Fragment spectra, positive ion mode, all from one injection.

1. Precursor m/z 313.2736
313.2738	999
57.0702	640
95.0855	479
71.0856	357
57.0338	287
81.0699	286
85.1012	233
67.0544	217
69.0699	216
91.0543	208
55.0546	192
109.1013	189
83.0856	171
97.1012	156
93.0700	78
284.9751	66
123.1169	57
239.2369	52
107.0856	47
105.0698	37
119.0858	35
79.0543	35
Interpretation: Assigned ions: 95.0855 C7H11+, 57.0702 C4H9+. The ion is C19H37O3+. Class: Glycerolipids. Observed at 7.1 min.

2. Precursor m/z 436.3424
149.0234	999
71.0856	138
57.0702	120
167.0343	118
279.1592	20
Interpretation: Likely formula C26H42O4 ([M+NH4]+, ion C26H46NO4+). Class: Benzene and substituted derivatives. Observed at 7.1 min.

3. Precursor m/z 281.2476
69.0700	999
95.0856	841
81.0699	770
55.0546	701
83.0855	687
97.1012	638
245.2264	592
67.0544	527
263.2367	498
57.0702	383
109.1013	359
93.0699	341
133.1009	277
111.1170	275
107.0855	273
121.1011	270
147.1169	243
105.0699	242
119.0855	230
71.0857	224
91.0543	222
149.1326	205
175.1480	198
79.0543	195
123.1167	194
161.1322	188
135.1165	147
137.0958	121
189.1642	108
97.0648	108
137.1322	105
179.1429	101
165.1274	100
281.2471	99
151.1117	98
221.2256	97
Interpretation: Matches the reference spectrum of FA 18:2: C18H32O2, ion [M+H]+. Observed at 7.1 min.

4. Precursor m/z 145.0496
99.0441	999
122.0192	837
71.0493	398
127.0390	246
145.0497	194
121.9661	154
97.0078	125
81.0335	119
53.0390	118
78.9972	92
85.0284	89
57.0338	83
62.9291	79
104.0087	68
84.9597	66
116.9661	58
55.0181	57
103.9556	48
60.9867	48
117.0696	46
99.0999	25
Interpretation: Main product ions: 127.0390 C6H7O3+, 99.0441 C5H7O2+, 71.0493 C4H7O+. The ion is C6H9O4+. Observed at 7.1 min.

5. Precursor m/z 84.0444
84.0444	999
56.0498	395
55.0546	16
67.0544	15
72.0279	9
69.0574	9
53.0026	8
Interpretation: The ion is C4H6NO+. Possibly formed in the source. Observed at 7.1 min.

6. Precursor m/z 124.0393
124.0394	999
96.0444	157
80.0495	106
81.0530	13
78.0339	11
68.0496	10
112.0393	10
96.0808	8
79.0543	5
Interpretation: Fragment formulas: 96.0444 C5H6NO+, 80.0495 C5H6N+, 78.0339 C5H4N+, 68.0496 C4H6N+. The ion is C6H6NO2+. Observed at 7.1 min.

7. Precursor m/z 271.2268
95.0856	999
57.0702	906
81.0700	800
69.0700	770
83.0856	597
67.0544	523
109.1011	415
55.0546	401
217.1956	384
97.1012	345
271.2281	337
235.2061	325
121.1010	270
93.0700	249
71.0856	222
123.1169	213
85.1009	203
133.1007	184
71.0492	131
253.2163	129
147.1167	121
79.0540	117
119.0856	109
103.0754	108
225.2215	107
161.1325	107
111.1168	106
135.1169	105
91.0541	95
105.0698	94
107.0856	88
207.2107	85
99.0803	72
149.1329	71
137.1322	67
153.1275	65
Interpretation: Fragments: 95.0856 C7H11+, 57.0702 C4H9+. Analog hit: FA 18:2;O | [M+H]+ | delta -26.0157 | -C2H2. That gives C16H30O3 ([M+H]+). Probably C2H2 fewer; the site is not known. Treat the relationship as a lead only. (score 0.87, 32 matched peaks). Observed at 7.2 min.

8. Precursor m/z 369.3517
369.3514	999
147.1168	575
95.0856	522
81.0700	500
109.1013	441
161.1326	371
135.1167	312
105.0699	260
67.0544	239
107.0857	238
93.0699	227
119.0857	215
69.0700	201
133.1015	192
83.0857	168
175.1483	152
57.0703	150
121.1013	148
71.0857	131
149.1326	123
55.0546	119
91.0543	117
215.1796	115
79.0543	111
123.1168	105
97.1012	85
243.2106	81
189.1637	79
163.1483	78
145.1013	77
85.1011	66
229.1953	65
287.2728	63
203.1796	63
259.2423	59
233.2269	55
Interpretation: Peaks explained: 147.1168 C11H15+, 95.0856 C7H11+. The ion is C27H45+. Observed at 7.2 min.

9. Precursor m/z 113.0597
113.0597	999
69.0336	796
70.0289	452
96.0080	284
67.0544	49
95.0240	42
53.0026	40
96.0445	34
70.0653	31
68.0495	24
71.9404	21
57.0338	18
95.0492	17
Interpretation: Fragments: 69.0336 C4H5O+, 67.0544 C5H7+, 53.0026 C3HO+. The ion is C6H9O2+. Observed at 7.2 min.
Candidates for C6H10O3 [M+H-H2O]+, with the chance of each: (Hydroxyethyl)methacrylate, C=C(C)C(=O)OCCO (0.37) | none of these (0.63)

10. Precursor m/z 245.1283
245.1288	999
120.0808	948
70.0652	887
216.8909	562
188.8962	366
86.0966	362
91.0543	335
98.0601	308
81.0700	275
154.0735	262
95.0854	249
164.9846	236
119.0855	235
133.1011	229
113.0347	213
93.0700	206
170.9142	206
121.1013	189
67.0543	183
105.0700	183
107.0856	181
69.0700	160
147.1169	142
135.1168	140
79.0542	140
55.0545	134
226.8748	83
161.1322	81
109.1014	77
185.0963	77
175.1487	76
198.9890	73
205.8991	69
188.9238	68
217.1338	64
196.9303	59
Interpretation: Likely formula C14H16N2O2 ([M+H]+, ion C14H17N2O2+). Observed at 7.2 min.
Candidates for C14H16N2O2 [M+H]+, with the chance of each: cyclo(L-Phe-D-Pro), O=C1NC(Cc2ccccc2)C(=O)N2CCCC12 (0.22) | 6-benzyl-1-prop-2-enylpiperazine-2,5-dione, C=CCN1C(=O)CNC(=O)C1Cc1ccccc1 (0.04) | O=C1NC(=O)C(Cc2ccccc2)N2CCCC12 (0.03) | none of these (0.71)

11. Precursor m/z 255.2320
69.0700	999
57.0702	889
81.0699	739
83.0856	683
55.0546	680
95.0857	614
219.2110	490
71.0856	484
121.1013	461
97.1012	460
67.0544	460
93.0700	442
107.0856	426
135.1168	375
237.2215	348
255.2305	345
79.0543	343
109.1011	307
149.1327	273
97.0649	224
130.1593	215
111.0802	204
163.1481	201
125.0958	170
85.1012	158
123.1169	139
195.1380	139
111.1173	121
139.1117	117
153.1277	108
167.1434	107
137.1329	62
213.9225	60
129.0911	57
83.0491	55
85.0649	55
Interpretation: Fragment formulas: 69.0700 C5H9+, 57.0702 C4H9+. The ion is C16H31O2+. Observed at 7.2 min.

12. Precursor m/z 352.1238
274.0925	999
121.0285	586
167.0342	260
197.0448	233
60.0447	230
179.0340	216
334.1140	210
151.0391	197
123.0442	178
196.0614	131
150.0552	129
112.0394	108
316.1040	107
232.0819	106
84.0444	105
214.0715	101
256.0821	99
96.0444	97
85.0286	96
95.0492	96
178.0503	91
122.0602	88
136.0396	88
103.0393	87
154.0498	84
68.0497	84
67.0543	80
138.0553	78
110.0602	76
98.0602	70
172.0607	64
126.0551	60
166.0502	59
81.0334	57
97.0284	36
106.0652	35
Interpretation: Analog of Aceneuramic acid (CC(=O)NC(C(O)CC(=O)C(=O)O)C(O)C(O)C(O)CO); mass difference +42.0106, +C2H2O. Formula C13H21NO10, [M+H]+. Observed at 7.2 min.

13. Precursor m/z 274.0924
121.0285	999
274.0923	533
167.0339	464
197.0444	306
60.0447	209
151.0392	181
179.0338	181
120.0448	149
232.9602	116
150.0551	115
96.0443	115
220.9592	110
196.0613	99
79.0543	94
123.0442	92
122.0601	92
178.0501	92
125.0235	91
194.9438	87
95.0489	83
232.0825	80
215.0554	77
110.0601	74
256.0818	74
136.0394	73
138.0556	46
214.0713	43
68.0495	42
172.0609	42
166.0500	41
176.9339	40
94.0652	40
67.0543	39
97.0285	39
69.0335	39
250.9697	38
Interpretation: Fragments: 167.0339 C8H7O4+, 121.0285 C7H5O2+. The ion is C11H16NO7+. Observed at 7.2 min.

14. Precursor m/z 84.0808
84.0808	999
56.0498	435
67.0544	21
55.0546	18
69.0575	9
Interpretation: Fragment formulas: 67.0544 C5H7+, 56.0498 C3H6N+. The ion is C5H10N+. Observed at 7.3 min.

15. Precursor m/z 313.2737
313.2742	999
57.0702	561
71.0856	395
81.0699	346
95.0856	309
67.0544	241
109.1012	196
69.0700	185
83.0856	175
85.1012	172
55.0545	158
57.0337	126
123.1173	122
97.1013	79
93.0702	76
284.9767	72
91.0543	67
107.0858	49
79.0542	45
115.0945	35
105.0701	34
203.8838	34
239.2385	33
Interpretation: Peaks explained: 71.0856 C5H11+, 57.0702 C4H9+. The ion is C19H37O3+. Class: Glycerolipids. Observed at 7.3 min.

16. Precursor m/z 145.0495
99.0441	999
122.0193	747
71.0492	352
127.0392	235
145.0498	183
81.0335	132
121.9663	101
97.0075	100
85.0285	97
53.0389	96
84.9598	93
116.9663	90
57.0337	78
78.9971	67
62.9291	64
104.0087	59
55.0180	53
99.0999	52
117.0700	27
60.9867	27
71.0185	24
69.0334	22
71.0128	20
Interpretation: Fragment formulas: 99.0441 C5H7O2+, 71.0492 C4H7O+. The ion is C6H9O4+. Observed at 7.3 min.

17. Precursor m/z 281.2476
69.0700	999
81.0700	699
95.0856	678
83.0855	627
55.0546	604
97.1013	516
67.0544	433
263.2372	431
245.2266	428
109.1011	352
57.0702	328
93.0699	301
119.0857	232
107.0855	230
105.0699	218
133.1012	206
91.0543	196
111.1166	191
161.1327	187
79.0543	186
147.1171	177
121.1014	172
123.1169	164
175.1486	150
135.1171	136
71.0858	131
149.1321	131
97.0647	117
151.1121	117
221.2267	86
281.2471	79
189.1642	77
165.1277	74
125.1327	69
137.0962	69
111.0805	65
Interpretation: Main product ions: 95.0856 C7H11+, 83.0855 C6H11+, 81.0700 C6H9+, 69.0700 C5H9+. The ion is C18H33O2+. Observed at 7.3 min.

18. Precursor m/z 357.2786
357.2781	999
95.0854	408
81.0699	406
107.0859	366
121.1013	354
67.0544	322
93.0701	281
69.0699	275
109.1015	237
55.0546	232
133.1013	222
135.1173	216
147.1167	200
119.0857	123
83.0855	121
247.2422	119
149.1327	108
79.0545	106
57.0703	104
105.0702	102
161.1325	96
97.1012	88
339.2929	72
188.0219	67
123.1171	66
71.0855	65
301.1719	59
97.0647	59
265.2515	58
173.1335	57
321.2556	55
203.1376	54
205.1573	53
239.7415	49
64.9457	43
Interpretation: Fragments: 107.0859 C8H11+, 95.0854 C7H11+, 81.0699 C6H9+. Best ion formula, uncertain: C24H37O2+. Observed at 7.4 min.

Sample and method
Organism or sample type: Mus musculus
MS platform: Q Exactive
Study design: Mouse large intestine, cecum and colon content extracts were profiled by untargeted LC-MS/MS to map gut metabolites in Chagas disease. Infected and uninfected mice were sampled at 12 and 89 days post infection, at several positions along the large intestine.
Treatment: uninfected control
Method: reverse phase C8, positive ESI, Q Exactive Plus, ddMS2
Time: 89 days post infection
Material: colon contents
Dataset: Mice GIMap Large-Intestine Positive
